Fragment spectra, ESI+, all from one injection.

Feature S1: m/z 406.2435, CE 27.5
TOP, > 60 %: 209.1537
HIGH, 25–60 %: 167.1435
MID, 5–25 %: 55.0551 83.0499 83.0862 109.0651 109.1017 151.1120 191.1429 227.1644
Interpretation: Likely formula C19H32O8 ([M+NH4]+, ion C19H36NO8+). Estimated probability 0.97.
Assigned peaks: 227.1644 C13H23O3+ | 209.1537 C13H21O2+ | 191.1429 C13H19O+ | 167.1435 C11H19O+ | 151.1120 C10H15O+ | 109.1017 C8H13+ | 109.0651 C7H9O+ | 83.0862 C6H11+ | 83.0499 C5H7O+ | 55.0551 C4H7+

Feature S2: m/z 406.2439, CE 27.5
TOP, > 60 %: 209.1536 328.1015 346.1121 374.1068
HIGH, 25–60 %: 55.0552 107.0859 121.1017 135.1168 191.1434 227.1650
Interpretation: Composition C19H36NO8+; not identified further. Estimated probability 0.94.
Assigned peaks: 227.1650 C13H23O3+ | 209.1536 C13H21O2+ | 191.1434 C13H19O+ | 135.1168 C10H15+ | 121.1017 C9H13+ | 107.0859 C8H11+ | 55.0552 C4H7+

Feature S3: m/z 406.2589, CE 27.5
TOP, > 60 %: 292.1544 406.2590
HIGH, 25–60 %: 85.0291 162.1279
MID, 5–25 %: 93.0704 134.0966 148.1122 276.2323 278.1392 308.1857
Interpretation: Composition C23H36NO5+; not identified further. Estimated probability 0.96.
Assigned peaks: 406.2590 C23H36NO5+ (precursor) | 308.1857 C17H26NO4+ (loss of C6H10O) | 292.1544 C16H22NO4+ | 278.1392 C15H20NO4+ | 276.2323 C18H30NO+ | 162.1279 C11H16N+ | 148.1122 C10H14N+ | 134.0966 C9H12N+ | 93.0704 C7H9+ | 85.0291 C4H5O2+

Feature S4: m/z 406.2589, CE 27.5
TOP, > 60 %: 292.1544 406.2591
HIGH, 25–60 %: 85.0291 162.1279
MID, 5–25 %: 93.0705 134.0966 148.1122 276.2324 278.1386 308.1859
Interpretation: Composition C23H36NO5+; not identified further. Estimated probability 0.96.
Assigned peaks: 406.2591 C23H36NO5+ (precursor) | 308.1859 C17H26NO4+ (loss of C6H10O) | 292.1544 C16H22NO4+ | 278.1386 C15H20NO4+ | 276.2324 C18H30NO+ | 162.1279 C11H16N+ | 148.1122 C10H14N+ | 134.0966 C9H12N+ | 93.0705 C7H9+ | 85.0291 C4H5O2+

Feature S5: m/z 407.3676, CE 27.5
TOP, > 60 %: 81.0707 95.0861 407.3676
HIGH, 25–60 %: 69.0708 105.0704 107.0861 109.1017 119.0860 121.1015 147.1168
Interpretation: Composition C30H47+; not identified further. Estimated probability 0.97.
Assigned peaks: 407.3676 C30H47+ (precursor) | 147.1168 C11H15+ | 121.1015 C9H13+ | 119.0860 C9H11+ | 109.1017 C8H13+ | 107.0861 C8H11+ | 105.0704 C8H9+ | 95.0861 C7H11+ | 81.0707 C6H9+ | 69.0708 C5H9+

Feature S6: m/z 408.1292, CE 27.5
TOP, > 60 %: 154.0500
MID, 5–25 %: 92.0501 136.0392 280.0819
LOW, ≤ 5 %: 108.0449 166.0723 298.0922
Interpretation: Composition C19H22NO9+; not identified further. Estimated probability 1.00.
Assigned peaks: 298.0922 C13H16NO7+ | 280.0819 C13H14NO6+ | 154.0500 C7H8NO3+ | 136.0392 C7H6NO2+ | 92.0501 C6H6N+

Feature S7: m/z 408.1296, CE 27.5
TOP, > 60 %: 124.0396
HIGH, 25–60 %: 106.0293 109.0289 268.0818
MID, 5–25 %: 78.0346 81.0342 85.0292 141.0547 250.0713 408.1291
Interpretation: Likely formula C19H21NO9 ([M+H]+, ion C19H22NO9+). Class: Organooxygen compounds. Estimated probability 0.97.
Assigned peaks: 408.1291 C19H22NO9+ (precursor) | 268.0818 C12H14NO6+ | 250.0713 C12H12NO5+ | 141.0547 C7H9O3+ | 124.0396 C6H6NO2+ | 109.0289 C6H5O2+ | 106.0293 C6H4NO+ | 85.0292 C4H5O2+ | 81.0342 C5H5O+ | 78.0346 C5H4N+
Possible structures for C19H21NO9 [M+H]+ (probability): 10% COc1cc(O)ccc1OC1OC(COC(=O)c2cccnc2)C(O)C(O)C1O (in silico) | 4% COc1cc(OC2OC(COC(=O)c3cccnc3)C(O)C(O)C2O)ccc1O (in silico) | 86% something else

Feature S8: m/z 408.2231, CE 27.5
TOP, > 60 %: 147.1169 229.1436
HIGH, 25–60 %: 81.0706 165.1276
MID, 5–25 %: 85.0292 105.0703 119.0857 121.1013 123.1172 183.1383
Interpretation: Likely formula C18H30O9 ([M+NH4]+, ion C18H34NO9+). Estimated probability 0.98.
Assigned peaks: 229.1436 C12H21O4+ | 183.1383 C11H19O2+ | 165.1276 C11H17O+ | 147.1169 C11H15+ | 123.1172 C9H15+ | 121.1013 C9H13+ | 119.0857 C9H11+ | 105.0703 C8H9+ | 85.0292 C4H5O2+ | 81.0706 C6H9+

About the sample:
Study organism: Saraca dives
Acquired on: Q Exactive
Data set: Reference metabolome of Saraca dives, several tissues, redundant spectra removed
